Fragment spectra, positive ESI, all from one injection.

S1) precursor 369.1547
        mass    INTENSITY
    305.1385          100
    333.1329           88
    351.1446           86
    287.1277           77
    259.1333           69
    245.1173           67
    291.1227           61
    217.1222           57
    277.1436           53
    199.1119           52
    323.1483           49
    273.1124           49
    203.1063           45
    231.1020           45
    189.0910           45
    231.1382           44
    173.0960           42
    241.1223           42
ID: Ion formula C18H25O8+; adduct and structure open. (p = 1.00). Eluted at 233 s.
Fragment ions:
173.0960: C12H13O+
189.0910: C12H13O2+
199.1119: C14H15O+
203.1063: C13H15O2+
217.1222: C14H17O2+
231.1020: C14H15O3+
231.1382: C15H19O2+
241.1223: C16H17O2+
245.1173: C15H17O3+
259.1333: C16H19O3+
273.1124: C16H17O4+ (C2H8O4 lost)
277.1436: C16H21O4+ (C2H4O4 lost)
287.1277: C17H19O4+ (CH6O4 lost)
291.1227: C16H19O5+ (C2H6O3 lost)
305.1385: C17H21O5+ (CH2O2 + H2O lost)
323.1483: C17H23O6+ (CH2O2 lost)
333.1329: C18H21O6+ (2 H2O lost)
351.1446: C18H23O7+ (H2O lost)

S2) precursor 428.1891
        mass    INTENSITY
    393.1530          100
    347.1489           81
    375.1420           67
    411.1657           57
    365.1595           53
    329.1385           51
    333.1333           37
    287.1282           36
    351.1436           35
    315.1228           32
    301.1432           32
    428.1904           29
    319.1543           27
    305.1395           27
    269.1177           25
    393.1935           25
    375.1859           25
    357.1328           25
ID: Likely formula C20H26O9 ([M+NH4]+, ion C20H30NO9+). (p = 0.97). Eluted at 233 s.
Fragment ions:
269.1177: C17H17O3+
287.1282: C17H19O4+
301.1432: C18H21O4+
305.1395: C17H21O5+
315.1228: C18H19O5+
319.1543: C18H23O5+
329.1385: C19H21O5+ (CH9NO4 lost)
333.1333: C18H21O6+ (C2H9NO3 lost)
347.1489: C19H23O6+ (CH7NO3 lost)
351.1436: C18H23O7+ (C2H7NO2 lost)
357.1328: C20H21O6+ (H9NO3 lost)
365.1595: C19H25O7+ (CH5NO2 lost)
393.1530: C20H25O8+ (H2O + NH3 lost)
411.1657: C20H27O9+ (NH3 lost)
428.1904: C20H30NO9+ precursor

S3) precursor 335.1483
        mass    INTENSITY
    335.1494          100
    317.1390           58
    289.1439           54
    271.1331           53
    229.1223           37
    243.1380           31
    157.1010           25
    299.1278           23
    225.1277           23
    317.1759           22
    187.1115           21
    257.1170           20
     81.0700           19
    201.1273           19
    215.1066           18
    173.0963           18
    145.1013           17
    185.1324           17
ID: Ion formula C18H23O6+; adduct and structure open. (p = 1.00). Eluted at 236 s.
Fragment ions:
81.0700: C6H9+
145.1013: C11H13+
157.1010: C12H13+
173.0963: C12H13O+
185.1324: C14H17+
187.1115: C13H15O+
201.1273: C14H17O+
215.1066: C14H15O2+
225.1277: C16H17O+
229.1223: C15H17O2+
243.1380: C16H19O2+ (C2H4O4 lost)
257.1170: C16H17O3+ (C2H6O3 lost)
271.1331: C17H19O3+ (CH2O2 + H2O lost)
289.1439: C17H21O4+ (CH2O2 lost)
299.1278: C18H19O4+ (2 H2O lost)
317.1390: C18H21O5+ (H2O lost)
335.1494: C18H23O6+ precursor

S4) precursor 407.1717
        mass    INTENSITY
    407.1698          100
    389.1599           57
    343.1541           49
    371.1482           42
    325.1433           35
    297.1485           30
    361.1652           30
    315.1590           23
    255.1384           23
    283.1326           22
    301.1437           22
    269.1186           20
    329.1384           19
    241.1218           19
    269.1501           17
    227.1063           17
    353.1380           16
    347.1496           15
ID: Likely formula C21H26O8 ([M+H]+, ion C21H27O8+). (p = 0.91). Eluted at 236 s.
Fragment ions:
227.1063: C15H15O2+
241.1218: C16H17O2+
255.1384: C17H19O2+
283.1326: C18H19O3+
297.1485: C19H21O3+
301.1437: C18H21O4+
315.1590: C19H23O4+ (C2H4O4 lost)
325.1433: C20H21O4+ (CH6O4 lost)
329.1384: C19H21O5+ (C2H6O3 lost)
343.1541: C20H23O5+ (CH2O2 + H2O lost)
347.1496: C19H23O6+ (C2H4O2 lost)
353.1380: C21H21O5+ (3 H2O lost)
361.1652: C20H25O6+ (CH2O2 lost)
371.1482: C21H23O6+ (2 H2O lost)
389.1599: C21H25O7+ (H2O lost)
407.1698: C21H27O8+ precursor

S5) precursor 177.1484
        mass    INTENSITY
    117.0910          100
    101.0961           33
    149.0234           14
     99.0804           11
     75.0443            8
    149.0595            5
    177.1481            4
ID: Likely formula C9H20O3 ([M+H]+, ion C9H21O3+). Class: Organooxygen compounds. (p = 0.99). Eluted at 236 s.
Fragment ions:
75.0443: C3H7O2+
99.0804: C6H11O+ (C3H10O2 lost)
101.0961: C6H13O+ (C3H8O2 lost)
117.0910: C6H13O2+ (C3H8O lost)
177.1481: C9H21O3+ precursor

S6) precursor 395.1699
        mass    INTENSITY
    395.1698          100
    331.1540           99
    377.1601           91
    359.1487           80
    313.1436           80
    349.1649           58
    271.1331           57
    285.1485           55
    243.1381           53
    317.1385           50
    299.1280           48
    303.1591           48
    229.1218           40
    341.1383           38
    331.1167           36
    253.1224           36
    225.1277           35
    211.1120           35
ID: Ion formula C20H27O8+; adduct and structure open. Class: Prenol lipids. (p = 1.00). Eluted at 237 s.
Fragment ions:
211.1120: C15H15O+
225.1277: C16H17O+
229.1218: C15H17O2+
243.1381: C16H19O2+
253.1224: C17H17O2+
271.1331: C17H19O3+
285.1485: C18H21O3+
299.1280: C18H19O4+ (C2H8O4 lost)
303.1591: C18H23O4+ (C2H4O4 lost)
313.1436: C19H21O4+ (CH6O4 lost)
317.1385: C18H21O5+ (C2H6O3 lost)
331.1167: C18H19O6+ (C2H8O2 lost)
331.1540: C19H23O5+ (CH2O2 + H2O lost)
341.1383: C20H21O5+ (3 H2O lost)
349.1649: C19H25O6+ (CH2O2 lost)
359.1487: C20H23O6+ (2 H2O lost)
377.1601: C20H25O7+ (H2O lost)
395.1698: C20H27O8+ precursor

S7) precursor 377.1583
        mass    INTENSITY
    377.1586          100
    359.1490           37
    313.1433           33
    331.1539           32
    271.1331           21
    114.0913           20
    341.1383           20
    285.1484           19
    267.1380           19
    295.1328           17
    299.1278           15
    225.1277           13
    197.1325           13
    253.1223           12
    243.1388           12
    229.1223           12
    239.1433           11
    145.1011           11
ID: Ion formula C20H25O7+; adduct and structure open. (p = 1.00). Eluted at 237 s.
Fragment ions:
145.1011: C11H13+
197.1325: C15H17+
225.1277: C16H17O+
229.1223: C15H17O2+
239.1433: C17H19O+
243.1388: C16H19O2+
253.1223: C17H17O2+
267.1380: C18H19O2+
271.1331: C17H19O3+
285.1484: C18H21O3+ (C2H4O4 lost)
295.1328: C19H19O3+ (CH6O4 lost)
299.1278: C18H19O4+ (C2H6O3 lost)
313.1433: C19H21O4+ (CH2O2 + H2O lost)
331.1539: C19H23O5+ (CH2O2 lost)
341.1383: C20H21O5+ (2 H2O lost)
359.1490: C20H23O6+ (H2O lost)
377.1586: C20H25O7+ precursor

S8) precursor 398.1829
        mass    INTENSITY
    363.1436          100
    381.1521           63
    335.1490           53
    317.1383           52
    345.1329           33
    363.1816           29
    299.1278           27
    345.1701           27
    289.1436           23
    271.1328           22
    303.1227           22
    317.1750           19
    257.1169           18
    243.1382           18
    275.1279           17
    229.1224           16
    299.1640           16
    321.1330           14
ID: Likely formula C19H24O8 ([M+NH4]+, ion C19H28NO8+). (p = 0.97). Eluted at 238 s.
Fragment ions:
229.1224: C15H17O2+
243.1382: C16H19O2+
257.1169: C16H17O3+
271.1328: C17H19O3+
275.1279: C16H19O4+
289.1436: C17H21O4+
299.1278: C18H19O4+ (CH9NO4 lost)
303.1227: C17H19O5+ (C2H9NO3 lost)
317.1383: C18H21O5+ (CH7NO3 lost)
321.1330: C17H21O6+ (C2H7NO2 lost)
335.1490: C18H23O6+ (CH5NO2 lost)
345.1329: C19H21O6+ (2 H2O + NH3 lost)
363.1436: C19H23O7+ (H2O + NH3 lost)

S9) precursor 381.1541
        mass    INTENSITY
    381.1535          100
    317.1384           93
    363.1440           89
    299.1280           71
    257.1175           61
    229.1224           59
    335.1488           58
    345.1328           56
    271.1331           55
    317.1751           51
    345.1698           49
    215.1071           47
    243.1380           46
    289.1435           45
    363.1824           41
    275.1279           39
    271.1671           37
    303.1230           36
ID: Ion formula C19H25O8+; adduct and structure open. (p = 1.00). Eluted at 239 s.
Fragment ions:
215.1071: C14H15O2+
229.1224: C15H17O2+
243.1380: C16H19O2+
257.1175: C16H17O3+
271.1331: C17H19O3+
275.1279: C16H19O4+
289.1435: C17H21O4+ (C2H4O4 lost)
299.1280: C18H19O4+ (CH6O4 lost)
303.1230: C17H19O5+ (C2H6O3 lost)
317.1384: C18H21O5+ (CH2O2 + H2O lost)
335.1488: C18H23O6+ (CH2O2 lost)
345.1328: C19H21O6+ (2 H2O lost)
363.1440: C19H23O7+ (H2O lost)
381.1535: C19H25O8+ precursor

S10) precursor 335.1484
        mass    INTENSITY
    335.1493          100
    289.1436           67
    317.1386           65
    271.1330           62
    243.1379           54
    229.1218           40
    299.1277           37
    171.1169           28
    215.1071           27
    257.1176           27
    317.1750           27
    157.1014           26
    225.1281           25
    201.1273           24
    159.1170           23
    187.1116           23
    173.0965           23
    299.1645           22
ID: Ion formula C18H23O6+; adduct and structure open. (p = 1.00). Eluted at 242 s.
Fragment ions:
157.1014: C12H13+
159.1170: C12H15+
171.1169: C13H15+
173.0965: C12H13O+
187.1116: C13H15O+
201.1273: C14H17O+
215.1071: C14H15O2+
225.1281: C16H17O+
229.1218: C15H17O2+
243.1379: C16H19O2+ (C2H4O4 lost)
257.1176: C16H17O3+ (C2H6O3 lost)
271.1330: C17H19O3+ (CH2O2 + H2O lost)
289.1436: C17H21O4+ (CH2O2 lost)
299.1277: C18H19O4+ (2 H2O lost)
317.1386: C18H21O5+ (H2O lost)
335.1493: C18H23O6+ precursor

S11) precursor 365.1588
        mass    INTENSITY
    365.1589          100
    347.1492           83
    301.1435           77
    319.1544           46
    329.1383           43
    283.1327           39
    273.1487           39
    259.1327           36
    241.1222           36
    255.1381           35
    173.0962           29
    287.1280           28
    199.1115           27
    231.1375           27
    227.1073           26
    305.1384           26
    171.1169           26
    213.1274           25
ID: Ion formula C19H25O7+; adduct and structure open. (p = 1.00). Eluted at 243 s.
Fragment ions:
171.1169: C13H15+
173.0962: C12H13O+
199.1115: C14H15O+
213.1274: C15H17O+
227.1073: C15H15O2+
231.1375: C15H19O2+
241.1222: C16H17O2+
255.1381: C17H19O2+
259.1327: C16H19O3+
273.1487: C17H21O3+ (C2H4O4 lost)
283.1327: C18H19O3+ (CH6O4 lost)
287.1280: C17H19O4+ (C2H6O3 lost)
301.1435: C18H21O4+ (CH2O2 + H2O lost)
305.1384: C17H21O5+ (C2H4O2 lost)
319.1544: C18H23O5+ (CH2O2 lost)
329.1383: C19H21O5+ (2 H2O lost)
347.1492: C19H23O6+ (H2O lost)
365.1589: C19H25O7+ precursor

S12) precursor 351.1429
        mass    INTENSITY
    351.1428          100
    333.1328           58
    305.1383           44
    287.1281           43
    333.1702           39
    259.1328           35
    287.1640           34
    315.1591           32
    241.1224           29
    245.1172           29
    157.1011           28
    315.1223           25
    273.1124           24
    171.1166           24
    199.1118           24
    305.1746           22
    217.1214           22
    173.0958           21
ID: Ion formula C18H23O7+; adduct and structure open. (p = 1.00). Eluted at 244 s.
Fragment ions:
157.1011: C12H13+
171.1166: C13H15+
173.0958: C12H13O+
199.1118: C14H15O+
217.1214: C14H17O2+
241.1224: C16H17O2+
245.1172: C15H17O3+
259.1328: C16H19O3+ (C2H4O4 lost)
273.1124: C16H17O4+ (C2H6O3 lost)
287.1281: C17H19O4+ (CH2O2 + H2O lost)
305.1383: C17H21O5+ (CH2O2 lost)
315.1223: C18H19O5+ (2 H2O lost)
333.1328: C18H21O6+ (H2O lost)
351.1428: C18H23O7+ precursor

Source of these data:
Source given for the study: environmental samples
MS platform: Q Exactive
Sample: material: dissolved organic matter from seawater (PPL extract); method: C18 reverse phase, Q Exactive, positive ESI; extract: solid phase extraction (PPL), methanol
Title: Lab ETNP 2017 and 2018
